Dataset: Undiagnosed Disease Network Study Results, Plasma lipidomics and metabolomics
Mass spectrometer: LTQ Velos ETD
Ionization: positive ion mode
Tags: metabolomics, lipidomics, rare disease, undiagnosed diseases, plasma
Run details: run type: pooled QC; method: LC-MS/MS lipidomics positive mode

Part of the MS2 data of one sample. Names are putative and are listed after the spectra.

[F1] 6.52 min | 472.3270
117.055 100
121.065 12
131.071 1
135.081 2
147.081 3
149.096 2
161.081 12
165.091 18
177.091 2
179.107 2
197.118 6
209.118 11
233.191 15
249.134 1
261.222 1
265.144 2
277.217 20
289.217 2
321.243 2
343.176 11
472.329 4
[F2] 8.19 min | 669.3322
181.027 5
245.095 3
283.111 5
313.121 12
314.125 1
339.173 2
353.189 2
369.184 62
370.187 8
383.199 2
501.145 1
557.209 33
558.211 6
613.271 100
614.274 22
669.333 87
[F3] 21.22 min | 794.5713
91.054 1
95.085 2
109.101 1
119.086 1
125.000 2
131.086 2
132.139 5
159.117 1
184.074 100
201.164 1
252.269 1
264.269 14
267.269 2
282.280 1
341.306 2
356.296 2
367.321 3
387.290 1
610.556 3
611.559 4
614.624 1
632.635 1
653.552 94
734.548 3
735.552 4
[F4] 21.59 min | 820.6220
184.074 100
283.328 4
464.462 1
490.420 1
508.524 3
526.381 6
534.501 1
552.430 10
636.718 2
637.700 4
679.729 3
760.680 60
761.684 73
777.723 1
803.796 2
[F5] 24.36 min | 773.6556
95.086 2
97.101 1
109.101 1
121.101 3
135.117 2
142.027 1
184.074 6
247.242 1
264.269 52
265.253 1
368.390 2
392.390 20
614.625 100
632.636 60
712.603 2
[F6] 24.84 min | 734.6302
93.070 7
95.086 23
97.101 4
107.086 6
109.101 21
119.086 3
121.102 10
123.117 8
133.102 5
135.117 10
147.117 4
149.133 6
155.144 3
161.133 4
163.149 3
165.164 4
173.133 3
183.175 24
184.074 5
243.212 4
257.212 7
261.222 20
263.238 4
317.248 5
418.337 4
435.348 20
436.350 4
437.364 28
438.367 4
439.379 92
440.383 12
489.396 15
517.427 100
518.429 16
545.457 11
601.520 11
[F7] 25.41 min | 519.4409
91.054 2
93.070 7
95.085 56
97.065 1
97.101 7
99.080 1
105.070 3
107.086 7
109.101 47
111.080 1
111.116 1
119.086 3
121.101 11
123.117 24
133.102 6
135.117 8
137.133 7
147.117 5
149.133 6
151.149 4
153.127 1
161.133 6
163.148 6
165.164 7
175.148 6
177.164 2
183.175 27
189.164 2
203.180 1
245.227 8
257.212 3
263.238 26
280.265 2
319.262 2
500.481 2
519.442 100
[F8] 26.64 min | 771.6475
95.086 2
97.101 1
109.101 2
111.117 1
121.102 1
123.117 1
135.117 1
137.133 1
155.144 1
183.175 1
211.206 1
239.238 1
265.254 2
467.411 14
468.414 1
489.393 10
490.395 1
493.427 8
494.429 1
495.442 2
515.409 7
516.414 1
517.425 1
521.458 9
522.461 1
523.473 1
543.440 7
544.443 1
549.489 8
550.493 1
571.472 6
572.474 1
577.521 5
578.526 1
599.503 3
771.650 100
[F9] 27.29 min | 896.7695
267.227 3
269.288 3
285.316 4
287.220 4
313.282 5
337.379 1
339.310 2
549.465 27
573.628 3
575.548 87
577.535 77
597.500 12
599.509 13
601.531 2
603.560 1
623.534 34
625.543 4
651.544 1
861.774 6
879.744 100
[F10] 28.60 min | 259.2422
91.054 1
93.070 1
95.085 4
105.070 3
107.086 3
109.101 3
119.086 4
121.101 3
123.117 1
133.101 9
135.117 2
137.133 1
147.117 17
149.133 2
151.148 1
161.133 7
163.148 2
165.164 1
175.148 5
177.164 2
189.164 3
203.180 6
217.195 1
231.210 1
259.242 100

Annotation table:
F1 (472.3270): Ion C25H46NO7+, likely [M+NH4]+ of C25H42O7; structure open.
Peak assignments: 472.329 C25H46NO7+ (precursor); 343.176 C17H27O7+; 277.217 C18H29O2+; 233.191 C16H25O+; 209.118 C12H17O3+; 197.118 C11H17O3+; 165.091 C10H13O2+; 161.081 C7H13O4+; 121.065 C8H9O+; 117.055 C5H9O3+
Ranked candidates for C25H42O7 [M+NH4]+: 0.21 COC(=O)COCCOCCOCCOCCOc1ccc(C(C)(C)CC(C)(C)C)cc1 (in silico); 0.04 CCCCCCCCc1ccc(OCCOCCOCCOCCOCC(=O)OC)cc1; 0.75 not listed
F2 (669.3322): The ion is best explained as C36H42FN8O4+.
Peak assignments: 669.333 C36H42FN8O4+ (precursor); 613.271 C32H34FN8O4+; 557.209 C28H26FN8O4+
F3 (794.5713): The ion is C45H81NO8P+. Class: Glycerophospholipids.
Peak assignments: 653.552 C43H73O4+; 264.269 C18H34N+; 184.074 C5H15NO4P+; 132.139 C7H18NO+
F4 (820.6220): Level 3: PC O-40:6 | C48H86NO7P | [M+H]+.
Peak assignments: 184.074 C5H15NO4P+
F5 (773.6556): The ion is C44H90N2O6P+.
Peak assignments: 632.636 C42H82NO2+; 614.625 C42H80NO+; 392.390 C26H50NO+; 264.269 C18H34N+; 184.074 C5H15NO4P+
F6 (734.6302): Level 3: TG 42:3 | C45H80O6 | [M+NH4]+.
Peak assignments: 601.520 C39H69O4+; 545.457 C35H61O4+; 517.427 C33H57O4+; 489.396 C31H53O4+; 439.379 C27H51O4+; 437.364 C27H49O4+; 435.348 C27H47O4+; 317.248 C21H33O2+; 261.222 C18H29O+; 257.212 C15H29O3+; 243.212 C18H27+; 183.175 C12H23O+; 161.133 C12H17+; 149.133 C11H17+; 147.117 C11H15+; 135.117 C10H15+; 133.102 C10H13+; 123.117 C9H15+; 121.102 C9H13+; 109.101 C8H13+; 107.086 C8H11+; 95.086 C7H11+; 93.070 C7H9+
F7 (519.4409): The ion is C33H59O4+.
Peak assignments: 519.442 C33H59O4+ (precursor); 263.238 C18H31O+; 257.212 C15H29O3+; 245.227 C18H29+; 189.164 C14H21+; 183.175 C12H23O+; 175.148 C13H19+; 165.164 C12H21+; 163.148 C12H19+; 161.133 C12H17+; 151.149 C11H19+; 149.133 C11H17+; 147.117 C11H15+; 137.133 C10H17+; 135.117 C10H15+; 133.102 C10H13+; 123.117 C9H15+; 121.101 C9H13+; 119.086 C9H11+; 109.101 C8H13+; 107.086 C8H11+; 105.070 C8H9+; 97.101 C7H13+; 95.085 C7H11+; 93.070 C7H9+; 91.054 C7H7+
F8 (771.6475): Ion C47H88NaO6+, likely [M+Na]+ of C47H88O6; structure open. Class: Glycerolipids.
Peak assignments: 771.650 C47H88NaO6+ (precursor); 599.503 C37H68NaO4+; 577.521 C37H69O4+; 571.472 C35H64NaO4+; 549.489 C35H65O4+; 543.440 C33H60NaO4+; 523.473 C33H63O4+; 521.458 C33H61O4+; 515.409 C31H56NaO4+; 495.442 C31H59O4+; 493.427 C31H57O4+; 467.411 C29H55O4+; 265.254 C18H33O+; 239.238 C16H31O+; 211.206 C14H27O+; 183.175 C12H23O+; 155.144 C10H19O+; 137.133 C10H17+; 135.117 C10H15+; 123.117 C9H15+; 121.102 C9H13+; 111.117 C8H15+; 109.101 C8H13+; 97.101 C7H13+; 95.086 C7H11+
F9 (896.7695): Ion C57H102NO6+, likely [M+NH4]+ of C57H98O6; structure open.
Peak assignments: 879.744 C57H99O6+; 577.535 C41H69O+; 549.465 C38H61O2+
F10 (259.2422): The ion is C19H31+.
Peak assignments: 259.242 C19H31+ (precursor); 217.195 C16H25+; 203.180 C15H23+; 189.164 C14H21+; 177.164 C13H21+; 175.148 C13H19+; 163.148 C12H19+; 161.133 C12H17+; 151.148 C11H19+; 149.133 C11H17+; 147.117 C11H15+; 135.117 C10H15+; 133.101 C10H13+; 123.117 C9H15+; 121.101 C9H13+; 119.086 C9H11+; 109.101 C8H13+; 107.086 C8H11+; 105.070 C8H9+; 95.085 C7H11+; 93.070 C7H9+
